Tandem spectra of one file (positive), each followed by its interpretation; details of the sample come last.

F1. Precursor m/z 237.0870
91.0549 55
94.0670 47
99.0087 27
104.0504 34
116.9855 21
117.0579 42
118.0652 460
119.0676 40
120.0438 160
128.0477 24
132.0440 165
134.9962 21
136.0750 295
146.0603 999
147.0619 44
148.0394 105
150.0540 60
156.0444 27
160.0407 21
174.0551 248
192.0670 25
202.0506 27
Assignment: Tentative: Formylkynurenine (C11H12N2O4, [M+H]+), NC(CC(=O)c1ccccc1NC=O)C(=O)O, or a close isomer. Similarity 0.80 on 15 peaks. Elutes at 0.5 min.
Peaks:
- 91.0549 C7H7+
- 99.0087 C4H3O3+
- 104.0504 C7H6N+
- 118.0652 C8H8N+
- 120.0438 C7H6NO+
- 132.0440 C8H6NO+
- 136.0750 C8H10NO+
- 146.0603 C9H8NO+
- 148.0394 C8H6NO2+
- 156.0444 C10H6NO+
- 174.0551 C10H8NO2+
- 202.0506 C11H8NO3+

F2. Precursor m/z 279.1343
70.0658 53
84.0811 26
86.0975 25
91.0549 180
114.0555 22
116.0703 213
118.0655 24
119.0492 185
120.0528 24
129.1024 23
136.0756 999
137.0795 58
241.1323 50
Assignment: C14H18N2O4, [M+H]+: tyrosyl-proline or an isomer (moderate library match). NC(Cc1ccc(O)cc1)C(=O)N1CCCC1C(=O)O. Belongs to Carboxylic acids and derivatives. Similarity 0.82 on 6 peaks. Elutes at 0.6 min.
Peaks:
- 70.0658 C4H8N+
- 91.0549 C7H7+
- 114.0555 C5H8NO2+
- 116.0703 C5H10NO2+
- 118.0655 C8H8N+
- 119.0492 C8H7O+
- 136.0756 C8H10NO+

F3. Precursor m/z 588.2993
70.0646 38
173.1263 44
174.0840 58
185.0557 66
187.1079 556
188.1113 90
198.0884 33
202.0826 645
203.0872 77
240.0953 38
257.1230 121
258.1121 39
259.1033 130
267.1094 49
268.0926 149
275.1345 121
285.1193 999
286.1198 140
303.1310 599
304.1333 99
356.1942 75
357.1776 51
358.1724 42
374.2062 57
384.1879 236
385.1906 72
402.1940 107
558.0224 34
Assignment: Ion C24H42N7O10+, likely [M+H]+ of C24H41N7O10; structure open. Class: Carboxylic acids and derivatives. Estimated probability 0.96. Elutes at 0.8 min.
Peaks:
- 185.0557 C7H9N2O4+
- 187.1079 C8H15N2O3+
- 257.1230 C9H21O8+
- 267.1094 C11H15N4O4+
- 268.0926 C11H14N3O5+
- 275.1345 C10H19N4O5+
- 303.1310 C11H19N4O6+
- 402.1940 C11H28N7O9+

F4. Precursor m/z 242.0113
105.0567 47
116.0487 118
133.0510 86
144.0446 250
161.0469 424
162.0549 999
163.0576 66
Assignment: Ion C9H8NO5S+, likely [M+H]+ of C9H7NO5S; structure open. Estimated probability 0.98. Elutes at 1.7 min.
Peaks:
- 116.0487 C8H6N+
- 144.0446 C9H6NO+
- 161.0469 C9H7NO2+•
- 162.0549 C9H8NO2+
Candidates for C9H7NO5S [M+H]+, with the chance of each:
- 0.24 (2-oxo-1H-quinolin-8-yl) hydrogen sulfate, O=c1ccc2cccc(OS(=O)(=O)O)c2[nH]1
- 0.10 (8-hydroxyquinolin-5-yl) hydrogen sulfate, O=S(=O)(O)Oc1ccc(O)c2ncccc12
- 0.03 2,8-Quinolinediol 2-sulfate, O=S(=O)(O)Oc1ccc2cccc(O)c2n1
- 0.63 other

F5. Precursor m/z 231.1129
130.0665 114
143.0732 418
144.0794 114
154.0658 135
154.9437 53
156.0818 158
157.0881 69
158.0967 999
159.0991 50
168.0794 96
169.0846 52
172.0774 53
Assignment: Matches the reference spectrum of Tetrahydroharman-3-carboxylic acid. Formula C13H14N2O2, ion [M+H]+, structure CC1NC(C(=O)O)Cc2c1[nH]c1ccccc21. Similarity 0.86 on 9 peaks. Elutes at 1.8 min.
Peaks:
- 143.0732 C10H9N+•
- 154.0658 C11H8N+
- 156.0818 C11H10N+
- 158.0967 C11H12N+

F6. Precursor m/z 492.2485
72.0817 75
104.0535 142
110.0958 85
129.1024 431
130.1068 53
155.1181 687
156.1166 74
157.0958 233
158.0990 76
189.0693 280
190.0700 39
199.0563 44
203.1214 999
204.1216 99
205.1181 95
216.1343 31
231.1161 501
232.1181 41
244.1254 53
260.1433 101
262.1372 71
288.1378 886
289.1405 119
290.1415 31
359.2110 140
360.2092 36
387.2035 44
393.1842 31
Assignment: Ion C20H38N5O7S+, likely [M+H]+ of C20H37N5O7S; structure open. Class: Polypeptides. Estimated probability 0.99. Elutes at 2.7 min.
Peaks:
- 72.0817 C4H10N+
- 104.0535 C4H10NS+
- 110.0958 C7H12N+
- 129.1024 C6H13N2O+
- 155.1181 C8H15N2O+
- 199.0563 C4H11N2O7+
- 203.1214 C9H19N2OS+
- 205.1181 C8H17N2O4+
- 244.1254 C5H18N5O6+
- 262.1372 C14H20N3S+
- 288.1378 C12H22N3O3S+
- 359.2110 C16H31N4O3S+
- 387.2035 C20H27N4O4+
Candidates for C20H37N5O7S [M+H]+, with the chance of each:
- 0.15 CSCCC(NC(=O)C(N)C(C)C)C(=O)NCC(=O)NC(C(=O)NC(CO)C(=O)O)C(C)C (in silico)
- 0.85 other

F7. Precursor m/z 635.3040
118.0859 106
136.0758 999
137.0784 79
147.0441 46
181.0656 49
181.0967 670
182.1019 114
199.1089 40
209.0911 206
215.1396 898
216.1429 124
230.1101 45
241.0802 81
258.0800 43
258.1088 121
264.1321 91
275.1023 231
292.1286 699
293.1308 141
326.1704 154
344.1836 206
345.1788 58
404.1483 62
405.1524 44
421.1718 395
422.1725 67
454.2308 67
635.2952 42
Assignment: Ion C29H43N6O10+, likely [M+H]+ of C29H42N6O10; structure open. Class: Carboxylic acids and derivatives. Estimated probability 0.98. Elutes at 3.0 min.
Peaks:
- 118.0859 C5H12NO2+
- 136.0758 C8H10NO+
- 147.0441 C9H7O2+
- 181.0656 C13H9O+
- 181.0967 C9H13N2O2+
- 215.1396 C10H19N2O3+
- 258.1088 C10H16N3O5+
- 275.1023 C14H15N2O4+
- 292.1286 C14H18N3O4+
- 326.1704 C15H24N3O5+
- 421.1718 C19H25N4O7+
- 454.2308 C20H32N5O7+
Candidates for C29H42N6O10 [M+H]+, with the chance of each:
- 0.23 CC(C)C(NC(=O)C1CCCN1C(=O)C(CCC(=O)O)NC(=O)C(CCC(N)=O)NC(=O)C(N)Cc1ccc(O)cc1)C(=O)O (in silico)
- 0.77 other

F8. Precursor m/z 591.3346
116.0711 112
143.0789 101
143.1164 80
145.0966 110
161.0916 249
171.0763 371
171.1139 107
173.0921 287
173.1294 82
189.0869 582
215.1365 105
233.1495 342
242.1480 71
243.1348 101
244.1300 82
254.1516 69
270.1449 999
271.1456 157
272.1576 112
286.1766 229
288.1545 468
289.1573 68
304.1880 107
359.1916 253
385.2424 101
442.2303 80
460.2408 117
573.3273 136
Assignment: Ion C25H47N6O10+, likely [M+H]+ of C25H46N6O10; structure open. Class: Carboxylic acids and derivatives. Estimated probability 0.98. Elutes at 3.4 min.
Peaks:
- 116.0711 C5H10NO2+
- 145.0966 C6H13N2O2+
- 161.0916 C6H13N2O3+
- 171.0763 C7H11N2O3+
- 173.0921 C7H13N2O3+
- 173.1294 C8H17N2O2+
- 189.0869 C7H13N2O4+
- 233.1495 C10H21N2O4+
- 244.1300 C10H18N3O4+
- 270.1449 C12H20N3O4+
- 272.1576 C7H22N5O6+
- 286.1766 C13H24N3O4+
- 288.1545 C12H22N3O5+
- 442.2303 C19H32N5O7+
- 460.2408 C19H34N5O8+
- 573.3273 C25H45N6O9+

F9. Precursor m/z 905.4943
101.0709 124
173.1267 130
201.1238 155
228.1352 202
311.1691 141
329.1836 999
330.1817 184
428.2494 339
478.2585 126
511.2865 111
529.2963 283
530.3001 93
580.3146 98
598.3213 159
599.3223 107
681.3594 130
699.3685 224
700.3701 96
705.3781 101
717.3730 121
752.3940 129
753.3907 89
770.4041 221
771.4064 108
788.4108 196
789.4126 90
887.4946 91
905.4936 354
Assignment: Ion C38H69N10O15+, likely [M+H]+ of C38H68N10O15; structure open. Estimated probability 0.93. Elutes at 3.4 min.
Peaks:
- 101.0709 C4H9N2O+
- 201.1238 C9H17N2O3+
- 228.1352 C10H18N3O3+
- 330.1817 C18H24N3O3+
- 788.4108 C37H56N8O11+•
- 905.4936 C38H69N10O15+ (precursor)
Candidates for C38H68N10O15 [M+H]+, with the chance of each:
- 0.10 CC(NC(=O)C(NC(=O)C(CO)NC(=O)C(NC(=O)C(NC(=O)C(CCC(N)=O)NC(=O)C(NC(=O)C(N)C(C)O)C(C)C)C(C)C)C(C)O)C(C)O)C(=O)NC(C(=O)O)C(C)C
- 0.04 CC(C)CC(NC(=O)C(N)CO)C(=O)NC(CCC(N)=O)C(=O)NC(C(=O)NC(C(=O)NC(CO)C(=O)NC(C(=O)NC(C)C(=O)NC(C(=O)O)C(C)C)C(C)O)C(C)O)C(C)C (in silico)
- 0.86 other

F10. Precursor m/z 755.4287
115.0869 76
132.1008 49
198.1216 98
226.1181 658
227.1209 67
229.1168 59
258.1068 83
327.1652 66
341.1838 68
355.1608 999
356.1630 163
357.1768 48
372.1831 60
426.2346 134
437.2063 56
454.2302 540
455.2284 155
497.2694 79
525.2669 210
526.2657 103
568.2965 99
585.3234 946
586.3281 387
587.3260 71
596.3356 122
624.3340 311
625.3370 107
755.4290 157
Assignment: Ion C34H59N8O11+, likely [M+H]+ of C34H58N8O11; structure open. Estimated probability 0.91. Elutes at 4.0 min.
Peaks:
- 115.0869 C5H11N2O+
- 226.1181 C10H16N3O3+
- 455.2284 C23H35O9+
- 526.2657 C26H40NO10+
- 624.3340 C28H46N7O9+
- 755.4290 C34H59N8O11+ (precursor)

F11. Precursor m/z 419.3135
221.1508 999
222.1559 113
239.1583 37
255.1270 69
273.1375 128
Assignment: Ion formula C24H44NaO4+; adduct and structure open. Estimated probability 0.97. Elutes at 6.7 min.
Peaks:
- 221.1508 C12H22NaO2+

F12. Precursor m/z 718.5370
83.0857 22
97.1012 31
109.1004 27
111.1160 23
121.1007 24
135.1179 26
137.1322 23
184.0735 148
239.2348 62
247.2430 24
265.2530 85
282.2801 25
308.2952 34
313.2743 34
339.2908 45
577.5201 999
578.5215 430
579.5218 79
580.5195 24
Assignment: Ion formula C39H77NO8P+; adduct and structure open. Class: Glycerophospholipids. Estimated probability 1.00. Elutes at 9.3 min.
Peaks:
- 184.0735 C5H15NO4P+
- 265.2530 C18H33O+
- 339.2908 C21H39O3+
- 577.5201 C37H69O4+

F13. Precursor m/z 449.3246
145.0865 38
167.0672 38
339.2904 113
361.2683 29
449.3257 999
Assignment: Ion C25H46NaO5+, likely [M+Na]+ of C25H46O5; structure open. Class: Glycerolipids. Estimated probability 0.97. Elutes at 9.6 min.
Peaks:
- 145.0865 C7H13O3+
- 167.0672 C7H12NaO3+
- 339.2904 C21H39O3+
- 449.3257 C25H46NaO5+ (precursor)

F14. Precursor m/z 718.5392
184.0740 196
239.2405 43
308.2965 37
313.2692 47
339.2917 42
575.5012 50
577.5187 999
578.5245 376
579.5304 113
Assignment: Ion formula C39H77NO8P+; adduct and structure open. Class: Glycerophospholipids. Estimated probability 1.00. Elutes at 9.8 min.
Peaks:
- 184.0740 C5H15NO4P+
- 575.5012 C37H67O4+
- 577.5187 C37H69O4+

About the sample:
Source given for the study: food metagenome
Mass spectrometer: maXis
Method: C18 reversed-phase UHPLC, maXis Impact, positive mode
Material: yogurt
Extract: ethanol
Project: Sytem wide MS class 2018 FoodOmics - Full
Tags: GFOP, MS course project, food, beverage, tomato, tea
